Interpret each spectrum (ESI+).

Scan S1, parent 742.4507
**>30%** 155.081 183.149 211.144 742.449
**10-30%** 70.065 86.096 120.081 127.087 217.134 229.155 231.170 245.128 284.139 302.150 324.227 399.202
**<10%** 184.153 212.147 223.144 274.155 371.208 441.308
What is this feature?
Likely formula C38H59N7O8 ([M+H]+, ion C38H60N7O8+). Confidence 0.97. Eluted at 6.7 min.
Ranked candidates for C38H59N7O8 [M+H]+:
- CCC(C)C(NC(=O)C(NC(=O)C1CCCN1C(=O)C(Cc1ccccc1)NC(=O)C1CCCN1C(=O)CN)C(C)CC)C(=O)NC(C(=O)O)C(C)C 48%
- CCC(C)C(NC(=O)C1CCCN1C(=O)C(Cc1ccccc1)NC(=O)C1CCCN1C(=O)CN)C(=O)NC(CC(C)C)C(=O)NC(C(=O)O)C(C)C 12%
- none of these 40%
Peak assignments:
- 70.065 C4H8N+
- 86.096 C5H12N+
- 127.087 C6H11N2O+
- 155.081 C7H11N2O2+
- 211.144 C11H19N2O2+
- 217.134 C13H17N2O+
- 223.144 C12H19N2O2+
- 229.155 C11H21N2O3+
- 231.170 C11H23N2O3+
- 245.128 C14H17N2O2+
- 274.155 C15H20N3O2+
- 284.139 C16H18N3O2+
- 302.150 C16H20N3O3+
- 324.227 C17H30N3O3+
- 371.208 C20H27N4O3+
- 399.202 C21H27N4O4+
- 742.449 precursor

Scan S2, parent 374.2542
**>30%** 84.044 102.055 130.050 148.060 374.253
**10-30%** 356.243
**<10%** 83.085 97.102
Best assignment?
Likely formula C19H35NO6 ([M+H]+, ion C19H36NO6+). Likely class: Carboxylic acids and derivatives. Confidence 0.99. Eluted at 10.3 min.
Ranked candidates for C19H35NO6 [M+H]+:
- 3-hydroxytetradecanoyl glutamic acid, CCCCCCCCCCCC(O)CC(=O)NC(CCC(=O)O)C(=O)O (in silico) 12%
- none of these 88%
Peak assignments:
- 83.085 C6H11+
- 84.044 C4H6NO+
- 97.102 C7H13+
- 102.055 C4H8NO2+
- 130.050 C5H8NO3+
- 148.060 C5H10NO4+
- 356.243 C19H34NO5+ (H2O lost)
- 374.253 precursor

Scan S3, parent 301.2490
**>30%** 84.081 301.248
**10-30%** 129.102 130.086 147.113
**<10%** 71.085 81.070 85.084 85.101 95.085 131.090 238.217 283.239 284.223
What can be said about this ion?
The ion is C16H33N2O3+. Confidence 1.00. Eluted at 6.7 min.
Peak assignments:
- 84.081 C5H10N+
- 95.085 C7H11+
- 129.102 C6H13N2O+ (C10H20O2 lost)
- 130.086 C6H12NO2+ (C10H21NO lost)
- 147.113 C6H15N2O2+ (C10H18O lost)
- 283.239 C16H31N2O2+ (H2O lost)
- 301.248 precursor

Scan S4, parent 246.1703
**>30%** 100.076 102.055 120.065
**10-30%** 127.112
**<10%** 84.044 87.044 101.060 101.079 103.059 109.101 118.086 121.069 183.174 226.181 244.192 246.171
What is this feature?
The ion is C12H24NO4+. Confidence 1.00. Eluted at 7.6 min.
Peak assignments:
- 84.044 C4H6NO+ (C8H18O3 lost)
- 87.044 C4H7O2+ (C8H17NO2 lost)
- 100.076 C5H10NO+ (C7H14O3 lost)
- 101.060 C5H9O2+ (C7H15NO2 lost)
- 102.055 C4H8NO2+ (C8H16O2 lost)
- 118.086 C5H12NO2+ (C7H12O2 lost)
- 127.112 C8H15O+ (C4H9NO3 lost)
- 246.171 precursor

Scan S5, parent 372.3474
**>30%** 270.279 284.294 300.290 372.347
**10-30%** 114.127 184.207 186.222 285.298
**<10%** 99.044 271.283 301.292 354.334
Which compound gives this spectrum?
Ion formula probably C22H46NO3+. Confidence 0.86. Eluted at 9.6 min.
Peak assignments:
- 99.044 C5H7O2+
- 114.127 C7H16N+
- 184.207 C12H26N+ (C10H20O3 lost)
- 186.222 C12H28N+ (C10H18O3 lost)
- 270.279 C17H36NO+ (C5H10O2 lost)
- 284.294 C18H38NO+ (C4H8O2 lost)
- 300.290 C18H38NO2+ (C4H8O lost)
- 372.347 precursor

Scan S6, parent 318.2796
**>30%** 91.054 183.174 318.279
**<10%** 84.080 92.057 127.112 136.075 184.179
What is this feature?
The ion is C21H36NO+. Confidence 1.00. Eluted at 9.0 min.
Peak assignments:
- 84.080 C5H10N+
- 91.054 C7H7+
- 127.112 C8H15O+ (C13H21N lost)
- 136.075 C8H10NO+ (C13H26 lost)
- 183.174 C12H23O+ (C9H13N lost)
- 318.279 precursor

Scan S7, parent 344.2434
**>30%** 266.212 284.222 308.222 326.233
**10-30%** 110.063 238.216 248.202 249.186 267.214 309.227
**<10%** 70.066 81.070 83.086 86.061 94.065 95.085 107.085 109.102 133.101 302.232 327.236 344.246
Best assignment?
The ion is C18H34NO5+. Confidence 1.00. Eluted at 8.6 min.
Peak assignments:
- 70.066 C4H8N+
- 81.070 C6H9+
- 83.086 C6H11+
- 86.061 C4H8NO+
- 94.065 C6H8N+
- 95.085 C7H11+
- 107.085 C8H11+
- 109.102 C8H13+
- 133.101 C10H13+
- 238.216 C15H28NO+ (C3H6O4 lost)
- 248.202 C16H26NO+ (C2H8O4 lost)
- 266.212 C16H28NO2+ (C2H6O3 lost)
- 284.222 C16H30NO3+ (C2H4O2 lost)
- 302.232 C16H32NO4+ (C2H2O lost)
- 308.222 C18H30NO3+ (2 H2O lost)
- 326.233 C18H32NO4+ (H2O lost)
- 344.246 precursor

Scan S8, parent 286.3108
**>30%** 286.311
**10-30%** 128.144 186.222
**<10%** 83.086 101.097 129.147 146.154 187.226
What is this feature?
The ion is C18H40NO+. Confidence 1.00. Eluted at 9.9 min.
Peak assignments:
- 83.086 C6H11+
- 101.097 C6H13O+ (C12H27N lost)
- 128.144 C8H18N+ (C10H22O lost)
- 146.154 C8H20NO+ (C10H20 lost)
- 186.222 C12H28N+ (C6H12O lost)
- 286.311 precursor

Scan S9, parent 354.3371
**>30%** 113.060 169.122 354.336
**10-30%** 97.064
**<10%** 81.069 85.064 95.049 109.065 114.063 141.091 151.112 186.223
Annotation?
The ion is C22H44NO2+. Confidence 0.99. Eluted at 9.7 min.
Peak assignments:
- 81.069 C6H9+
- 85.064 C5H9O+
- 95.049 C6H7O+
- 97.064 C6H9O+
- 109.065 C7H9O+
- 113.060 C6H9O2+
- 141.091 C8H13O2+
- 151.112 C10H15O+
- 169.122 C10H17O2+ (C12H27N lost)
- 354.336 precursor

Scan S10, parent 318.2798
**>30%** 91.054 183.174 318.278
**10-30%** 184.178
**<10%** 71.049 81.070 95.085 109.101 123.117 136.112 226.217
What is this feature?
The ion is C21H36NO+. Confidence 1.00. Eluted at 9.6 min.
Peak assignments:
- 81.070 C6H9+
- 91.054 C7H7+
- 95.085 C7H11+
- 109.101 C8H13+
- 123.117 C9H15+ (C12H21NO lost)
- 136.112 C9H14N+ (C12H22O lost)
- 183.174 C12H23O+ (C9H13N lost)
- 226.217 C14H28NO+ (C7H8 lost)
- 318.278 precursor

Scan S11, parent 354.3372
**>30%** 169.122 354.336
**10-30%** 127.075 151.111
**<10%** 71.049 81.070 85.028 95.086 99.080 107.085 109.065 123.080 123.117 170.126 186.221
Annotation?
Ion formula probably C22H44NO2+. Confidence 0.81. Eluted at 10.3 min.
Peak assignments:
- 71.049 C4H7O+
- 81.070 C6H9+
- 85.028 C4H5O2+
- 99.080 C6H11O+
- 109.065 C7H9O+
- 123.080 C8H11O+
- 127.075 C7H11O2+
- 151.111 C10H15O+
- 169.122 C10H17O2+ (C12H27N lost)
- 186.221 C12H28N+ (C10H16O2 lost)
- 354.336 precursor

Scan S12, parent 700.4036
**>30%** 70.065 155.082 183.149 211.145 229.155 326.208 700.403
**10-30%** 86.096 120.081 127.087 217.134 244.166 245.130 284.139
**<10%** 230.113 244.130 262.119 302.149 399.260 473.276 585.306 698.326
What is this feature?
Likely formula C35H53N7O8 ([M+H]+, ion C35H54N7O8+). Confidence 0.92. Eluted at 6.0 min.
Peak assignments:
- 70.065 C4H8N+
- 86.096 C5H12N+
- 127.087 C6H11N2O+
- 155.082 C7H11N2O2+
- 211.145 C11H19N2O2+
- 217.134 C13H17N2O+
- 229.155 C11H21N2O3+
- 230.113 C9H16N3O4+
- 244.130 C11H14N7+
- 244.166 C11H22N3O3+
- 262.119 C13H16N3O3+
- 284.139 C16H18N3O2+
- 302.149 C16H20N3O3+
- 399.260 C19H35N4O5+
- 473.276 C25H37N4O5+
- 585.306 C34H41N4O5+ (CH13N3O3 lost)
- 700.403 precursor

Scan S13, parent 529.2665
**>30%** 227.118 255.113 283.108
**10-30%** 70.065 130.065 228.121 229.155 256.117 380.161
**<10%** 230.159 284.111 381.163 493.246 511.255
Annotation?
The ion is C27H37N4O7+. This ion alone may not settle the call. Confidence 0.93. Eluted at 7.1 min.
Peak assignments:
- 70.065 C4H8N+
- 130.065 C9H8N+
- 227.118 C14H15N2O+
- 229.155 C11H21N2O3+
- 255.113 C15H15N2O2+
- 283.108 C16H15N2O3+
- 380.161 C21H22N3O4+ (C6H15NO3 lost)
- 511.255 C27H35N4O6+ (H2O lost)

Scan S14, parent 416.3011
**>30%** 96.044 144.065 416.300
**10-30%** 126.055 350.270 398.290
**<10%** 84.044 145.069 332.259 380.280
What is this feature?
Ion formula probably C22H42NO6+. Confidence 0.66. Eluted at 9.8 min.
Peak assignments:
- 84.044 C4H6NO+
- 96.044 C5H6NO+
- 126.055 C6H8NO2+
- 144.065 C6H10NO3+
- 332.259 C21H34NO2+ (CH8O4 lost)
- 380.280 C22H38NO4+ (2 H2O lost)
- 398.290 C22H40NO5+ (H2O lost)
- 416.300 precursor

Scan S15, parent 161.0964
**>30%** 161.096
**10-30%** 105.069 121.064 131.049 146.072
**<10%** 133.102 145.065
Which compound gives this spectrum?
The ion is C11H13O+. Confidence 1.00. Eluted at 9.1 min.
Peak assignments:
- 105.069 C8H9+ (C3H4O lost)
- 121.064 C8H9O+ (C3H4 lost)
- 131.049 C9H7O+ (C2H6 lost)
- 133.102 C10H13+ (CO lost)
- 145.065 C10H9O+ (CH4 lost)
- 146.072 C10H10O+•
- 161.096 precursor

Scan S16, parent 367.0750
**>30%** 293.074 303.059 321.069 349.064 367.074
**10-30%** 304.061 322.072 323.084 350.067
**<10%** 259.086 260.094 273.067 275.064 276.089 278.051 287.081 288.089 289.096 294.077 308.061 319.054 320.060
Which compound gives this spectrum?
Likely formula C19H14N2O4S ([M+H]+, ion C19H15N2O4S+). Confidence 0.86. Eluted at 8.9 min.
Peak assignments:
- 259.086 C17H11N2O+ (C2H4O3S lost)
- 273.067 C17H9N2O2+ (C2H6O2S lost)
- 275.064 C17H11N2S+ (C2H4O4 lost)
- 287.081 C18H11N2O2+ (CH4O2S lost)
- 293.074 C17H13N2OS+ (C2H2O3 lost)
- 303.059 C18H11N2OS+ (CH2O2 + H2O lost)
- 321.069 C18H13N2O2S+ (CH2O2 lost)
- 323.084 C18H15N2O2S+ (CO2 lost)
- 349.064 C19H13N2O3S+ (H2O lost)
- 367.074 precursor

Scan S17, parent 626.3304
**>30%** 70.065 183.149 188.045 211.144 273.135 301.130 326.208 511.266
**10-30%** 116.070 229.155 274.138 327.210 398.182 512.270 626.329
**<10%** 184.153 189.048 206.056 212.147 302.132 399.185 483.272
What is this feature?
Likely formula C31H43N7O7 ([M+H]+, ion C31H44N7O7+). Likely class: Carboxylic acids and derivatives. Confidence 0.93. Eluted at 8.3 min.
Peak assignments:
- 70.065 C4H8N+
- 116.070 C5H10NO2+
- 188.045 C9H6N3O2+
- 206.056 C9H8N3O3+
- 211.144 C11H19N2O2+
- 229.155 C11H21N2O3+
- 273.135 C14H17N4O2+
- 301.130 C15H17N4O3+
- 398.182 C20H24N5O4+
- 511.266 C26H35N6O5+ (C5H9NO2 lost)
- 626.329 precursor

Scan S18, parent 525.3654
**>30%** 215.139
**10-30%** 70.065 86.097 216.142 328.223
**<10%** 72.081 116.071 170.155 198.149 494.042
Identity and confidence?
Likely formula C27H48N4O6 ([M+H]+, ion C27H49N4O6+). Confidence 0.97. Eluted at 8.8 min.
Peak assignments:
- 70.065 C4H8N+
- 72.081 C4H10N+
- 86.097 C5H12N+
- 116.071 C5H10NO2+
- 170.155 C10H20NO+
- 198.149 C11H20NO2+
- 215.139 C10H19N2O3+
- 328.223 C16H30N3O4+ (C11H19NO2 lost)

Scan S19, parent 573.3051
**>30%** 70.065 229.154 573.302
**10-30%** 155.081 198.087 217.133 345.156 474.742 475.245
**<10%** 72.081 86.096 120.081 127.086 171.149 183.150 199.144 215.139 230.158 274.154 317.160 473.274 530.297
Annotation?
Likely formula C28H40N6O7 ([M+H]+, ion C28H41N6O7+). Confidence 0.95. Eluted at 6.4 min.
Peak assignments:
- 70.065 C4H8N+
- 72.081 C4H10N+
- 86.096 C5H12N+
- 127.086 C6H11N2O+
- 155.081 C7H11N2O2+
- 171.149 C9H19N2O+
- 198.087 C8H12N3O3+
- 199.144 C10H19N2O2+
- 215.139 C10H19N2O3+
- 217.133 C13H17N2O+
- 229.154 C11H21N2O3+
- 345.156 C17H21N4O4+
- 473.274 C25H37N4O5+ (C3H4N2O2 lost)
- 530.297 C27H40N5O6+ (HNCO lost)
- 573.302 precursor

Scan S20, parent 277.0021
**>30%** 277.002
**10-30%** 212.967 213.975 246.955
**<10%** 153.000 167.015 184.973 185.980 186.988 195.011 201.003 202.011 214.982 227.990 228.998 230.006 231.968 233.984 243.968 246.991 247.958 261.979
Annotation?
Likely formula C10H12O3S3 ([M+H]+, ion C10H13O3S3+). Confidence 0.96. Eluted at 9.7 min.
Peak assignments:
- 153.000 C7H5O2S+ (C3H8OS2 lost)
- 167.015 C8H7O2S+ (C2H6OS2 lost)
- 184.973 C7H5O2S2+ (C3H8OS lost)
- 185.980 C7H6O2S2+•
- 186.988 C7H7O2S2+ (C3H6OS lost)
- 195.011 C9H7O3S+ (CH6S2 lost)
- 201.003 C8H9O2S2+ (C2H4OS lost)
- 202.011 C8H10O2S2+•
- 212.967 C8H5O3S2+ (C2H8S lost)
- 213.975 C8H6O3S2+•
- 227.990 C9H8O3S2+•
- 228.998 C9H9O3S2+ (CH4S lost)
- 230.006 C9H10O3S2+•
- 231.968 C8H8O2S3+•
- 233.984 C8H10O2S3+•
- 243.968 C9H8O2S3+•
- 246.955 C8H7O3S3+ (C2H6 lost)
- 246.991 C9H11O2S3+ (CH2O lost)
- 261.979 C9H10O3S3+•
- 277.002 precursor

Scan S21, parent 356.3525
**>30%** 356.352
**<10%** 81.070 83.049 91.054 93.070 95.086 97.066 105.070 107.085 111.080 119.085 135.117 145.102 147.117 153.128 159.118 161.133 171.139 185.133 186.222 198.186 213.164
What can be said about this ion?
The ion is C22H46NO2+. Confidence 0.92. Eluted at 9.0 min.
Ranked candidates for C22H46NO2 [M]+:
- CCCCCCCCCC[N+](C)(C)CCCCCCCCCC(=O)O (in silico) 15%
- none of these 85%
Peak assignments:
- 81.070 C6H9+
- 83.049 C5H7O+
- 91.054 C7H7+
- 93.070 C7H9+
- 95.086 C7H11+
- 97.066 C6H9O+
- 105.070 C8H9+
- 107.085 C8H11+
- 111.080 C7H11O+
- 119.085 C9H11+
- 135.117 C10H15+
- 147.117 C11H15+
- 153.128 C10H17O+
- 161.133 C12H17+ (C10H29NO2 lost)
- 171.139 C10H19O2+ (C12H27N lost)
- 186.222 C12H28N+ (C10H18O2 lost)
- 198.186 C12H24NO+ (C10H22O lost)
- 356.352 precursor

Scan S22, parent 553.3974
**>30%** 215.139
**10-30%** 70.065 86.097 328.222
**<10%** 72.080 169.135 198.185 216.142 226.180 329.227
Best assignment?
Likely formula C29H52N4O6 ([M+H]+, ion C29H53N4O6+). Confidence 0.91. Eluted at 10.2 min.
Peak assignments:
- 70.065 C4H8N+
- 72.080 C4H10N+
- 86.097 C5H12N+
- 198.185 C12H24NO+
- 215.139 C10H19N2O3+
- 226.180 C13H24NO2+
- 328.222 C16H30N3O4+

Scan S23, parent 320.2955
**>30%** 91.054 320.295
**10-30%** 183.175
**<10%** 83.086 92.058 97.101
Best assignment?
The ion is C21H38NO+. Confidence 0.94. Eluted at 9.2 min.
Peak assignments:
- 83.086 C6H11+
- 91.054 C7H7+
- 97.101 C7H13+
- 183.175 C12H23O+ (C9H15N lost)
- 320.295 precursor

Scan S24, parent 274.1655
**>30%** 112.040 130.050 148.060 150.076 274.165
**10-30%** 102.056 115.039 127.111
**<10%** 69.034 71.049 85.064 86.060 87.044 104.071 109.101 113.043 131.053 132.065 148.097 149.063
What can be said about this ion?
Likely formula C13H23NO5 ([M+H]+, ion C13H24NO5+). Confidence 0.99. Eluted at 7.1 min.
Ranked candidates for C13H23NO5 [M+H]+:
- Glu-C8:0, CCCCCCCC(=O)NC(CCC(=O)O)C(=O)O 34%
- none of these 66%
Peak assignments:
- 69.034 C4H5O+
- 71.049 C4H7O+
- 86.060 C4H8NO+ (C9H16O4 lost)
- 102.056 C4H8NO2+ (C9H16O3 lost)
- 104.071 C4H10NO2+ (C9H14O3 lost)
- 109.101 C8H13+ (C5H11NO5 lost)
- 112.040 C5H6NO2+ (C8H18O3 lost)
- 115.039 C5H7O3+ (C8H17NO2 lost)
- 127.111 C8H15O+ (C5H9NO4 lost)
- 130.050 C5H8NO3+ (C8H16O2 lost)
- 132.065 C5H10NO3+ (C8H14O2 lost)
- 148.060 C5H10NO4+ (C8H14O lost)
- 150.076 C5H12NO4+ (C8H12O lost)
- 274.165 precursor

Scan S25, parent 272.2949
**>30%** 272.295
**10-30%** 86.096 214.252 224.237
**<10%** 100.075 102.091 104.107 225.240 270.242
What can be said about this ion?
The ion is C17H38NO+. Confidence 1.00. Eluted at 9.7 min.
Peak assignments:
- 86.096 C5H12N+ (C12H26O lost)
- 102.091 C5H12NO+ (C12H26 lost)
- 104.107 C5H14NO+ (C12H24 lost)
- 214.252 C14H32N+ (C3H6O lost)
- 224.237 C15H30N+ (C2H8O lost)
- 272.295 precursor

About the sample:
Species: Burkholderia
Mass spectrometer: impact
Medium: LB
Genotype: hmgA variant
Strain: Burkholderia cenocepacia K56-2
Extract: solid-phase extraction
Study: Burkholderia trimethoprim LB
Accession: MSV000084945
